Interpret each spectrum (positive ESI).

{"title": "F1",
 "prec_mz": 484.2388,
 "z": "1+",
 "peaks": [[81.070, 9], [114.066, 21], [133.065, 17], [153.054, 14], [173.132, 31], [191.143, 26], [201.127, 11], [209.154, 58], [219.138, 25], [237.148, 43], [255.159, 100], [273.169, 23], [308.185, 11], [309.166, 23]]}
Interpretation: Ion C20H38NO12+, likely [M+NH4]+ of C20H34O12; structure open. Likely class: Fatty Acyls. It comes off at 3.0 min.
Fragment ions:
308.185 C17H26NO4+
273.169 C14H25O5+
255.159 C14H23O4+
237.148 C14H21O3+
219.138 C14H19O2+
209.154 C13H21O2+
201.127 C14H17O+
191.143 C13H19O+
173.132 C13H17+
153.054 C8H9O3+
133.065 C9H9O+
81.070 C6H9+

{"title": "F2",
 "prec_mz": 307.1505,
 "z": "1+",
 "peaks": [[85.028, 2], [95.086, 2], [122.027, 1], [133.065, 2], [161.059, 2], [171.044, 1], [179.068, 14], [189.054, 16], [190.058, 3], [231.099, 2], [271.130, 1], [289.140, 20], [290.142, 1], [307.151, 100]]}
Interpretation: The ion is C15H24NaO5+. Another ion of the same compound would help confirm this. It comes off at 3.0 min.
Fragment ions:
307.151 precursor
289.140 C15H22NaO4+ (loss of H2O)
231.099 C12H16NaO3+ (loss of C3H8O2)
179.068 C8H12NaO3+
161.059 C10H9O2+
133.065 C9H9O+
95.086 C7H11+
85.028 C4H5O2+

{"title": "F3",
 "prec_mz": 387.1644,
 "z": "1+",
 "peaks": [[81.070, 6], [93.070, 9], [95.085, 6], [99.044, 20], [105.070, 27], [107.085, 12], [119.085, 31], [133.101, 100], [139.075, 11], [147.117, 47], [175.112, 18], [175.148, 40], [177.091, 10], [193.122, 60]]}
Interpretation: The ion is C18H27O9+. Another ion of the same compound would help confirm this. It comes off at 3.1 min.
Fragment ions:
193.122 C12H17O2+
177.091 C11H13O2+
175.148 C13H19+
175.112 C12H15O+
147.117 C11H15+
139.075 C8H11O2+
133.101 C10H13+
119.085 C9H11+
107.085 C8H11+
105.070 C8H9+
99.044 C5H7O2+
95.085 C7H11+
93.070 C7H9+
81.070 C6H9+

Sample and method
Organism: Homo sapiens
MS platform: Q Exactive
Material: urine
Method: C18 RP-UHPLC, positive mode, Q Exactive
Clinical group: type 1 diabetes, overweight
Title: IIN - Seed Urine Data
